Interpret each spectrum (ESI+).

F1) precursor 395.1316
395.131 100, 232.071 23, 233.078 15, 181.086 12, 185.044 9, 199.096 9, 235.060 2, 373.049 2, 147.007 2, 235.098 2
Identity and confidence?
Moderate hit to Syringin, COc1cc(C=CCO)cc(OC)c1OC1OC(CO)C(O)C(O)C1O; C17H24O9 as [M+Na]+. The formula is firmer than the structure. Class: Organic oxygen compounds > Organooxygen compounds. Retention 1.7 min.
Peaks: 185.044: C8H9O5+; 232.071: C11H13NaO4+•; 233.078: C11H14NaO4+; 395.131: C17H24NaO9+ precursor

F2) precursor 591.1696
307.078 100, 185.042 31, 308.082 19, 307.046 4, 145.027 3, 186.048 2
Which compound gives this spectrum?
Ion formula C26H32NaO14+; adduct and structure open. Retention 1.8 min.
Peaks: 185.042: C6H10NaO5+; 307.078: C13H16NaO7+

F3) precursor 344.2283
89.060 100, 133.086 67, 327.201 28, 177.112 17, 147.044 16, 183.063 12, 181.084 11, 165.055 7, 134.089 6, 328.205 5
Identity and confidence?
[M+NH4]+ of C14H30O8: heptaethylene glycol, OCCOCCOCCOCCOCCOCCOCCO. Likely class: Organooxygen compounds. Retention 1.8 min.
Ranked candidates for C14H30O8 [M+NH4]+: heptaethylene glycol, OCCOCCOCCOCCOCCOCCOCCO: 94%; not listed: 6%
Peaks: 89.060: C4H9O2+ (piece *CCOCCO); 133.086: C6H13O3+ (piece *CCOCCOCCO); 147.044: C9H7O2+; 165.055: C9H9O3+; 177.112: C8H17O4+ (piece *CCOCCOCCOCCO); 327.201: C14H31O8+

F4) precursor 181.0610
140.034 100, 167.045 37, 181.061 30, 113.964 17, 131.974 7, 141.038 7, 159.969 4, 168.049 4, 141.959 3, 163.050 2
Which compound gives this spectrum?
Ion formula C8H9N2O3+; adduct and structure open. Likely class: Pyridines and derivatives. Retention 1.8 min.
Peaks: 140.034: C6H6NO3+; 167.045: C7H7N2O3+; 181.061: C8H9N2O3+ precursor

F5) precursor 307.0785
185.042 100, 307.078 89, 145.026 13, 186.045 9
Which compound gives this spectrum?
C13H16NaO7+; most likely C13H16O7 as [M+Na]+. No structure assigned. Likely class: Organooxygen compounds. Retention 1.8 min.
Ranked candidates for C13H16O7 [M+Na]+: Benzoyl-beta-D-glucoside, O=C(OC1OC(CO)C(O)C(O)C1O)c1ccccc1: 28%; Helicin, O=Cc1ccccc1OC1OC(CO)C(O)C(O)C1O: 21%; Helicid, O=Cc1ccc(OC2OC(CO)C(O)C(O)C2O)cc1: 4%; not listed: 47%
Peaks: 145.026: C7H6NaO2+; 185.042: C6H10NaO5+; 307.078: C13H16NaO7+ precursor

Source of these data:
Sample origin: Zea mays with Bacillus subtilis
Mass spectrometer: Q-Exactive
Preparation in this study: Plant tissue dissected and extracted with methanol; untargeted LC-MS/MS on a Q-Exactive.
Material: corn plant tissue
Extract: methanol
Treatment: Bacillus subtilis inoculation
Project: Corn-Bacillus Interaction V
Keywords: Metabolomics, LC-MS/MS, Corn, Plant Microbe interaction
